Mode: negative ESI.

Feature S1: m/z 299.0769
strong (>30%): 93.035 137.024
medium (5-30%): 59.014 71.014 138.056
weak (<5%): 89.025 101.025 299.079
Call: Ion C13H15O8-, likely [M-H]- of C13H16O8; structure open. Class: Organooxygen compounds. CE 27.5.
Assigned peaks: 59.014 C2H3O2- | 71.014 C3H3O2- | 89.025 C3H5O3- | 93.035 C6H5O- | 137.024 C7H5O3- | 299.079 precursor
Candidates for C13H16O8 [M-H]-, with the chance of each: Benzoic acid + 1O, O-Hex, O=C(O)c1ccc(OC2OC(CO)C(O)C(O)C2O)cc1 (15%) | not listed (85%)

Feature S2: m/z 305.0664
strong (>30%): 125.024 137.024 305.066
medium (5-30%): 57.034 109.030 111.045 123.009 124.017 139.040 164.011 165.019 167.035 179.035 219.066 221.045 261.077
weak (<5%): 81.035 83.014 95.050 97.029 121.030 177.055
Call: Neutral formula C15H14O7 ([M-H]-); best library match Epigallocatechin, SMILES Oc1cc(O)c2c(c1)OC(c1cc(O)c(O)c(O)c1)C(O)C2. Isomers are not excluded. CE 27.5.
Assigned peaks: 57.034 C3H5O- | 81.035 C5H5O- | 83.014 C4H3O2- | 95.050 C6H7O- | 97.029 C5H5O2- | 109.030 C6H5O2- | 111.045 C6H7O2- | 121.030 C7H5O2- | 125.024 C6H5O3- (*c1cc(O)c(O)c(O)c1) | 137.024 C7H5O3- | 139.040 C7H7O3- | 165.019 C8H5O4- | 167.035 C8H7O4- | 177.055 C10H9O3- | 179.035 C9H7O4- (*C1Oc2cc(O)cc(O)c2CC1O) | 219.066 C12H11O4- | 221.045 C11H9O5- | 261.077 C14H13O5- | 305.066 precursor

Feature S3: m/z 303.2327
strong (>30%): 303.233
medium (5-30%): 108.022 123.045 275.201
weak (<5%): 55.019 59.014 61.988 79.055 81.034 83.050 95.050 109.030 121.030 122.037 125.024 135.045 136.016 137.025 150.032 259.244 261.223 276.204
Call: Ion C20H31O2-, likely [M-H]- of C20H32O2; structure open. CE 27.5.
Assigned peaks: 55.019 C3H3O- | 59.014 C2H3O2- | 79.055 C6H7- | 81.034 C5H5O- | 95.050 C6H7O- | 108.022 C6H4O2-• | 109.030 C6H5O2- | 121.030 C7H5O2- | 122.037 C7H6O2-• | 123.045 C7H7O2- | 135.045 C8H7O2- | 259.244 C19H31- | 261.223 C18H29O- | 275.201 C18H27O2- | 303.233 precursor

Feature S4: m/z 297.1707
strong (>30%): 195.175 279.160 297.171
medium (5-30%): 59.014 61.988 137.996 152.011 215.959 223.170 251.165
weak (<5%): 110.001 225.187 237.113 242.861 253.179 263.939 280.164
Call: Ion formula C16H25O5-; adduct and structure open. CE 27.5.
Assigned peaks: 59.014 C2H3O2- | 195.175 C13H23O- | 223.170 C14H23O2- | 237.113 C13H17O4- | 251.165 C15H23O3- | 279.160 C16H23O4- | 297.171 precursor

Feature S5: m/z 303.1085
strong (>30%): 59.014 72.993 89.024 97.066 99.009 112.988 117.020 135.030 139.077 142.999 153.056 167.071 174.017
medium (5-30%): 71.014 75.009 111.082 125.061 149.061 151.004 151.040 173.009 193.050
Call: Ion formula C13H19O8-; adduct and structure open. CE 27.5.
Assigned peaks: 59.014 C2H3O2- | 71.014 C3H3O2- | 72.993 C2HO3- | 75.009 C2H3O3- | 89.024 C3H5O3- | 97.066 C6H9O- | 99.009 C4H3O3- | 111.082 C7H11O- | 112.988 C4HO4- | 117.020 C4H5O4- | 125.061 C7H9O2- | 135.030 C4H7O5- | 139.077 C8H11O2- | 142.999 C5H3O5- | 149.061 C9H9O2- | 151.040 C8H7O3- | 153.056 C8H9O3- | 167.071 C9H11O3- | 173.009 C6H5O6- | 174.017 C6H6O6-• | 193.050 C10H9O4-

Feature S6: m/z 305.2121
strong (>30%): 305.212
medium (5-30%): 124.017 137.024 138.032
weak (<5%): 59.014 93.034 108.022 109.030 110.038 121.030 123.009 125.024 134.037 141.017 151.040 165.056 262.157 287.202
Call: Ion C19H29O3-, likely [M-H]- of C19H30O3; structure open. CE 27.5.
Assigned peaks: 59.014 C2H3O2- | 109.030 C6H5O2- | 121.030 C7H5O2- | 124.017 C6H4O3-• | 134.037 C8H6O2-• | 137.024 C7H5O3- | 138.032 C7H6O3-• | 151.040 C8H7O3- | 165.056 C9H9O3- | 287.202 C19H27O2- | 305.212 precursor

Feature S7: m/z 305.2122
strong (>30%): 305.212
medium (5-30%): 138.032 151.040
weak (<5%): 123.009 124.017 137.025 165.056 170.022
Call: Ion C19H29O3-, likely [M-H]- of C19H30O3; structure open. CE 27.5.
Assigned peaks: 137.025 C7H5O3- | 138.032 C7H6O3-• | 151.040 C8H7O3- | 165.056 C9H9O3- | 305.212 precursor
Candidates for C19H30O3 [M-H]-, with the chance of each: CCCCC=CCCCCCCCc1cc(O)c(O)c(O)c1 (in silico) (7%) | CCCCC=CCCCCCCCc1cc(O)cc(O)c1O (in silico) (4%) | 2-dodecyl-6-methoxycyclohexa-2,5-diene-1,4-dione, CCCCCCCCCCCCC1=CC(=O)C=C(OC)C1=O (4%) | not listed (85%)

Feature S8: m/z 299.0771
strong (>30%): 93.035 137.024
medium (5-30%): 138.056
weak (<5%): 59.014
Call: Ion C13H15O8-, likely [M-H]- of C13H16O8; structure open. Class: Organooxygen compounds. CE 27.5.
Assigned peaks: 93.035 C6H5O- | 137.024 C7H5O3-
Candidates for C13H16O8 [M-H]-, with the chance of each: Benzoic acid + 1O, O-Hex, O=C(O)c1ccc(OC2OC(CO)C(O)C(O)C2O)cc1 (15%) | not listed (85%)

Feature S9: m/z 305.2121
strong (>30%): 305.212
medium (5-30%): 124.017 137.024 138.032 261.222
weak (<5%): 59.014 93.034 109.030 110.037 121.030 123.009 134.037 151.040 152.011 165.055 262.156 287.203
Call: Ion C19H29O3-, likely [M-H]- of C19H30O3; structure open. CE 27.5.
Assigned peaks: 59.014 C2H3O2- | 93.034 C6H5O- | 109.030 C6H5O2- | 121.030 C7H5O2- | 124.017 C6H4O3-• | 134.037 C8H6O2-• | 137.024 C7H5O3- | 138.032 C7H6O3-• | 151.040 C8H7O3- | 165.055 C9H9O3- | 261.222 C18H29O- | 287.203 C19H27O2- | 305.212 precursor

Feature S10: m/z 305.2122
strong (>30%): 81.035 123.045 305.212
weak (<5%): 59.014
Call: Ion C19H29O3-, likely [M-H]- of C19H30O3; structure open. CE 27.5.
Assigned peaks: 81.035 C5H5O- | 123.045 C7H7O2- | 305.212 precursor
Candidates for C19H30O3 [M-H]-, with the chance of each: CCCCCCCCCCCC(=O)Cc1cc(O)cc(O)c1 (in silico) (20%) | not listed (80%)

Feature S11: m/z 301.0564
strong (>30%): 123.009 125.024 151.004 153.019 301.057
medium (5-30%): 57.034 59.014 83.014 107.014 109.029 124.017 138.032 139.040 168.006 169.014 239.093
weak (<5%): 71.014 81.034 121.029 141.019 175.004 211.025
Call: Ion C12H13O9-, likely [M-H]- of C12H14O9; structure open. CE 27.5.
Assigned peaks: 57.034 C3H5O- | 59.014 C2H3O2- | 71.014 C3H3O2- | 81.034 C5H5O- | 83.014 C4H3O2- | 109.029 C6H5O2- | 121.029 C7H5O2- | 124.017 C6H4O3-• | 125.024 C6H5O3- | 138.032 C7H6O3-• | 139.040 C7H7O3- | 141.019 C6H5O4- | 153.019 C7H5O4- | 168.006 C7H4O5-• | 169.014 C7H5O5- | 211.025 C9H7O6- | 301.057 precursor
Candidates for C12H14O9 [M-H]-, with the chance of each: O=C(O)c1c(O)cc(OC2OCC(O)C(O)C2O)cc1O (in silico) (9%) | O=C(O)c1c(O)cc(O)cc1OC1OCC(O)C(O)C1O (in silico) (3%) | not listed (88%)

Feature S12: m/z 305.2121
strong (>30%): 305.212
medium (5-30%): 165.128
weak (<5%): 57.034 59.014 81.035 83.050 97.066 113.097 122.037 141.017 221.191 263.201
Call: Ion C19H29O3-, likely [M-H]- of C19H30O3; structure open. CE 27.5.
Assigned peaks: 57.034 C3H5O- | 59.014 C2H3O2- | 81.035 C5H5O- | 83.050 C5H7O- | 97.066 C6H9O- | 113.097 C7H13O- | 122.037 C7H6O2-• | 165.128 C11H17O- | 221.191 C15H25O- | 263.201 C17H27O2- | 305.212 precursor
Candidates for C19H30O3 [M-H]-, with the chance of each: CCCCCC(=O)CCCCCCCc1cc(O)cc(O)c1 (in silico) (20%) | not listed (80%)

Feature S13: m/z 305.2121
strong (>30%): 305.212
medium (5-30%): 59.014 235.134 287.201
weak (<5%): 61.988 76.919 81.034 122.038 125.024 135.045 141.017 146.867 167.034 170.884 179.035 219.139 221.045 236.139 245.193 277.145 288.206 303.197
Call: Ion C19H29O3-, likely [M-H]- of C19H30O3; structure open. CE 27.5.
Assigned peaks: 59.014 C2H3O2- | 81.034 C5H5O- | 122.038 C7H6O2-• | 125.024 C6H5O3- | 135.045 C8H7O2- | 219.139 C14H19O2- | 235.134 C14H19O3- | 287.201 C19H27O2- | 305.212 precursor
Candidates for C19H30O3 [M-H]-, with the chance of each: CC12CC(O)C3C(CCC4CC(O)CCC43C)C1CCC2=O (15%) | not listed (85%)

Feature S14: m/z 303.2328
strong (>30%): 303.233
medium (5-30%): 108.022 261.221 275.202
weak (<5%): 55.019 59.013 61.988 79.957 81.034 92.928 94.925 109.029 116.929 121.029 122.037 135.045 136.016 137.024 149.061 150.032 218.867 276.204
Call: Ion C20H31O2-, likely [M-H]- of C20H32O2; structure open. CE 27.5.
Assigned peaks: 55.019 C3H3O- | 59.013 C2H3O2- | 81.034 C5H5O- | 108.022 C6H4O2-• | 109.029 C6H5O2- | 121.029 C7H5O2- | 122.037 C7H6O2-• | 135.045 C8H7O2- | 149.061 C9H9O2- | 275.202 C18H27O2- | 303.233 precursor

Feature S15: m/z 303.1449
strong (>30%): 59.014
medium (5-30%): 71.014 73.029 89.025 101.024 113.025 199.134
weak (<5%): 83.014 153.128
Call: Ion C14H23O7-, likely [M-H]- of C14H24O7; structure open. Class: Fatty Acyls. CE 27.5.
Assigned peaks: 59.014 C2H3O2- | 71.014 C3H3O2- | 73.029 C3H5O2- | 89.025 C3H5O3- | 101.024 C4H5O3- | 113.025 C5H5O3- | 153.128 C10H17O- | 199.134 C11H19O3-
Candidates for C14H24O7 [M-H]-, with the chance of each: CCC=CCCOC1OC(COC(C)=O)C(O)C(O)C1O (in silico) (15%) | not listed (85%)

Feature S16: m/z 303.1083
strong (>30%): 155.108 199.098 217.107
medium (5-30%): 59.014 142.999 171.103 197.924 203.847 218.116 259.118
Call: Ion C13H19O8-, likely [M-H]- of C13H20O8; structure open. Class: Carboxylic acids and derivatives. CE 27.5.
Assigned peaks: 59.014 C2H3O2- | 142.999 C5H3O5- | 155.108 C9H15O2- | 171.103 C9H15O3- | 199.098 C10H15O4- | 217.107 C10H17O5- | 259.118 C12H19O6-

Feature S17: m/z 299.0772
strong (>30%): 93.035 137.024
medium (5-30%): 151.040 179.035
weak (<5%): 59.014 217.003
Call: Ion C13H15O8-, likely [M-H]- of C13H16O8; structure open. Class: Organooxygen compounds. CE 27.5.
Assigned peaks: 59.014 C2H3O2- | 93.035 C6H5O- | 137.024 C7H5O3- | 151.040 C8H7O3- | 179.035 C9H7O4-
Candidates for C13H16O8 [M-H]-, with the chance of each: Benzoic acid + 1O, O-Hex, O=C(O)c1ccc(OC2OC(CO)C(O)C(O)C2O)cc1 (15%) | not listed (85%)

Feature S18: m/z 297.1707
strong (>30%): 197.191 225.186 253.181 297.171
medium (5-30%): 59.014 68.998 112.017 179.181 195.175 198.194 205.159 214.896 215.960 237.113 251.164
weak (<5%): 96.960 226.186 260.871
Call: Ion formula C16H25O5-; adduct and structure open. CE 27.5.
Assigned peaks: 59.014 C2H3O2- | 68.998 C3HO2- | 179.181 C13H23- | 195.175 C13H23O- | 197.191 C13H25O- | 205.159 C14H21O- | 225.186 C14H25O2- | 237.113 C13H17O4- | 253.181 C15H25O3- | 297.171 precursor

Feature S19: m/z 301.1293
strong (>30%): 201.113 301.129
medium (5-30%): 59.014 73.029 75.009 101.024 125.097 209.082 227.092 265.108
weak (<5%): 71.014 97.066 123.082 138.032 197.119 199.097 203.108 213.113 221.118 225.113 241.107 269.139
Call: Ion formula C14H21O7-; adduct and structure open. CE 27.5.
Assigned peaks: 59.014 C2H3O2- | 71.014 C3H3O2- | 73.029 C3H5O2- | 75.009 C2H3O3- | 97.066 C6H9O- | 101.024 C4H5O3- | 123.082 C8H11O- | 125.097 C8H13O- | 197.119 C11H17O3- | 199.097 C10H15O4- | 201.113 C10H17O4- | 203.108 C13H15O2- | 209.082 C11H13O4- | 213.113 C11H17O4- | 221.118 C13H17O3- | 225.113 C12H17O4- | 227.092 C11H15O5- | 241.107 C12H17O5- | 265.108 C14H17O5- | 301.129 precursor

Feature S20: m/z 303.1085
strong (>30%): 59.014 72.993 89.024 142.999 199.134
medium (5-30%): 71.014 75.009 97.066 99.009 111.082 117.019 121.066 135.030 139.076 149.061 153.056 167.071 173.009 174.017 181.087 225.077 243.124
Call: Ion formula C13H19O8-; adduct and structure open. CE 27.5.
Assigned peaks: 59.014 C2H3O2- | 71.014 C3H3O2- | 72.993 C2HO3- | 75.009 C2H3O3- | 89.024 C3H5O3- | 97.066 C6H9O- | 99.009 C4H3O3- | 111.082 C7H11O- | 117.019 C4H5O4- | 121.066 C8H9O- | 135.030 C4H7O5- | 139.076 C8H11O2- | 142.999 C5H3O5- | 149.061 C9H9O2- | 153.056 C8H9O3- | 167.071 C9H11O3- | 173.009 C6H5O6- | 174.017 C6H6O6-• | 181.087 C10H13O3- | 225.077 C11H13O5-

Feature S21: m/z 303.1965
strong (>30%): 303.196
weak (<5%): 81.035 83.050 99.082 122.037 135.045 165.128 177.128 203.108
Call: Ion C19H27O3-, likely [M-H]- of C19H28O3; structure open. CE 27.5.
Assigned peaks: 81.035 C5H5O- | 83.050 C5H7O- | 99.082 C6H11O- | 122.037 C7H6O2-• | 135.045 C8H7O2- | 165.128 C11H17O- | 177.128 C12H17O- | 203.108 C13H15O2- | 303.196 precursor
Candidates for C19H28O3 [M-H]-, with the chance of each: CCCCC(=O)C=CCCCCCCc1cc(O)cc(O)c1 (in silico) (17%) | not listed (83%)

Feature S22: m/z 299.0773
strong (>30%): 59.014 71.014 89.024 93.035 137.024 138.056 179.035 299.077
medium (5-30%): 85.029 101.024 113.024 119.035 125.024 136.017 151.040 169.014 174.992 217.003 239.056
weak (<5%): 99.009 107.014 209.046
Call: Ion formula C13H15O8-; adduct and structure open. CE 27.5.
Assigned peaks: 59.014 C2H3O2- | 71.014 C3H3O2- | 85.029 C4H5O2- | 89.024 C3H5O3- | 93.035 C6H5O- | 99.009 C4H3O3- | 101.024 C4H5O3- | 113.024 C5H5O3- | 119.035 C4H7O4- | 125.024 C6H5O3- | 137.024 C7H5O3- | 151.040 C8H7O3- | 169.014 C7H5O5- | 179.035 C9H7O4- | 209.046 C10H9O5- | 239.056 C11H11O6- | 299.077 precursor

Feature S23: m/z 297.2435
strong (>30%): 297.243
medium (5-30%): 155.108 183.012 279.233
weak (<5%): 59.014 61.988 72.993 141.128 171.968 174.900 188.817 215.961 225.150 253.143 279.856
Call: Ion formula C18H33O3-; adduct and structure open. CE 27.5.
Assigned peaks: 59.014 C2H3O2- | 72.993 C2HO3- | 141.128 C9H17O- | 155.108 C9H15O2- | 225.150 C13H21O3- | 279.233 C18H31O2- | 297.243 precursor

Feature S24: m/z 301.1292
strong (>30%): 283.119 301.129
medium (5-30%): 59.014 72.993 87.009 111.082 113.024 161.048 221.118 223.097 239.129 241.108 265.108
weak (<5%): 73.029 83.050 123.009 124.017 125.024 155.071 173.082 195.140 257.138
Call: Ion formula C14H21O7-; adduct and structure open. CE 27.5.
Assigned peaks: 59.014 C2H3O2- | 72.993 C2HO3- | 73.029 C3H5O2- | 83.050 C5H7O- | 87.009 C3H3O3- | 111.082 C7H11O- | 113.024 C5H5O3- | 124.017 C6H4O3-• | 125.024 C6H5O3- | 155.071 C8H11O3- | 173.082 C8H13O4- | 195.140 C12H19O2- | 221.118 C13H17O3- | 223.097 C12H15O4- | 239.129 C13H19O4- | 241.108 C12H17O5- | 265.108 C14H17O5- | 283.119 C14H19O6- | 301.129 precursor

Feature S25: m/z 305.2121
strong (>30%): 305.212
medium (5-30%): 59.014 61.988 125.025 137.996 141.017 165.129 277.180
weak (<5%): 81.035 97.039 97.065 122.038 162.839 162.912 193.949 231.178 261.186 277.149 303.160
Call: Ion formula C19H29O3-; adduct and structure open. CE 27.5.
Assigned peaks: 59.014 C2H3O2- | 81.035 C5H5O- | 97.065 C6H9O- | 122.038 C7H6O2-• | 125.025 C6H5O3- | 165.129 C11H17O- | 261.186 C17H25O2- | 277.180 C17H25O3- | 305.212 precursor

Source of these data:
Study organism: Ardisia japonica
Mass spectrometer: Q Exactive
Dataset: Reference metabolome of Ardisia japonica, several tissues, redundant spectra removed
